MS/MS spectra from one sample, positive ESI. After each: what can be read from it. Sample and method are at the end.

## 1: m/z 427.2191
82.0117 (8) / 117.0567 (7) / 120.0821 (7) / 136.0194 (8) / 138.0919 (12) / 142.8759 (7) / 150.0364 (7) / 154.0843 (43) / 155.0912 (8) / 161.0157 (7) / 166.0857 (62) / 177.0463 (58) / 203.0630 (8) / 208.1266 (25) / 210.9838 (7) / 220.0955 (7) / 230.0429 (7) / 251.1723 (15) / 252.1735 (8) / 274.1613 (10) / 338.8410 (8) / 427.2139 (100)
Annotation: [M+H]+ of C23H30N4O2S: Perospirone, O=C1C2CCCCC2C(=O)N1CCCCN1CCN(c2nsc3ccccc23)CC1. (p = 1.00). RT 206 s.
Candidates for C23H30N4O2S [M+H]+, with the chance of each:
Perospirone, O=C1C2CCCCC2C(=O)N1CCCCN1CCN(c2nsc3ccccc23)CC1, p=100%
none of these, p=0%

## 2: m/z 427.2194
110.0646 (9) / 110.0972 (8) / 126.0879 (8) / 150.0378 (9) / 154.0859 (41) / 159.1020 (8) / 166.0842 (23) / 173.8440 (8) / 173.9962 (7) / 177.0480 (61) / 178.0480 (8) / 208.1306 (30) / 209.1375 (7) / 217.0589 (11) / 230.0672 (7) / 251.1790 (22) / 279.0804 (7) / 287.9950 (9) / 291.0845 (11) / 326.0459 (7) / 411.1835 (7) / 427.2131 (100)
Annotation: [M+H]+ of C23H30N4O2S: Perospirone, O=C1C2CCCCC2C(=O)N1CCCCN1CCN(c2nsc3ccccc23)CC1. Likely class: Diazinanes. (p = 1.00). RT 208 s.
Candidates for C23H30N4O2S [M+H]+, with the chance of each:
Perospirone, O=C1C2CCCCC2C(=O)N1CCCCN1CCN(c2nsc3ccccc23)CC1, p=100%
none of these, p=0%

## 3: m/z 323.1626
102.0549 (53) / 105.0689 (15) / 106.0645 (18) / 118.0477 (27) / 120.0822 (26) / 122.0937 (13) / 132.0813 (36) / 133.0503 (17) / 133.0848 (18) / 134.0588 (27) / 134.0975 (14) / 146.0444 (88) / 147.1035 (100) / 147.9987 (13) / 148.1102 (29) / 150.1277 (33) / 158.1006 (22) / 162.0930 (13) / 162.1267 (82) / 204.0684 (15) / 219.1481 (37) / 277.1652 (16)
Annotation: [M+H]+ of C16H22N2O5: Etifenin, CCc1cccc(CC)c1NC(=O)CN(CC(=O)O)CC(=O)O. (p = 0.94). RT 213 s.
Candidates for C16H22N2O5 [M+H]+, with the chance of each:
Etifenin, CCc1cccc(CC)c1NC(=O)CN(CC(=O)O)CC(=O)O, p=94%
none of these, p=6%

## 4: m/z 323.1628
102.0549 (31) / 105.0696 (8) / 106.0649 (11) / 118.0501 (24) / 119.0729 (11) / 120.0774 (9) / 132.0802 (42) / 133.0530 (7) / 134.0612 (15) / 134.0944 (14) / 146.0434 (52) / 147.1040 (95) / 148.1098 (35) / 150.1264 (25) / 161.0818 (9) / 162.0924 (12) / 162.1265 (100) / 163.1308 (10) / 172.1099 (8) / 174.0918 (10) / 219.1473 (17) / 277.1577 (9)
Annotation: [M+H]+ of C16H22N2O5: Etifenin, CCc1cccc(CC)c1NC(=O)CN(CC(=O)O)CC(=O)O. (p = 0.96). RT 215 s.
Candidates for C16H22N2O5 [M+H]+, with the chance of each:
Etifenin, CCc1cccc(CC)c1NC(=O)CN(CC(=O)O)CC(=O)O, p=96%
none of these, p=4%

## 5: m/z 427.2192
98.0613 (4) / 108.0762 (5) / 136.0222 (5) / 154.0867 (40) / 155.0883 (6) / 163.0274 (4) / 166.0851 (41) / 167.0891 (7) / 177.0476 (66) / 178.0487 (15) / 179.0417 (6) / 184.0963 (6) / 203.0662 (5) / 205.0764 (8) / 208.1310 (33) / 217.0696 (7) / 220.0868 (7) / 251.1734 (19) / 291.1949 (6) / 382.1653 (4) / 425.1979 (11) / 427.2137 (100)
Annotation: [M+H]+ of C23H30N4O2S: Perospirone, O=C1C2CCCCC2C(=O)N1CCCCN1CCN(c2nsc3ccccc23)CC1. (p = 1.00). RT 219 s.
Candidates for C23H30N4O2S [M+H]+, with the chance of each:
Perospirone, O=C1C2CCCCC2C(=O)N1CCCCN1CCN(c2nsc3ccccc23)CC1, p=100%
none of these, p=0%

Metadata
Mass spectrometer: maXis
Preparation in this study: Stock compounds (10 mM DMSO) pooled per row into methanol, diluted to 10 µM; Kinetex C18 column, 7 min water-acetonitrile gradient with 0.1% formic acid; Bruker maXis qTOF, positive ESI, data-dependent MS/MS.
Run type: standard
Extract: methanol
Dose: 10 µM
Project: NIH Pharmacologically Active Library
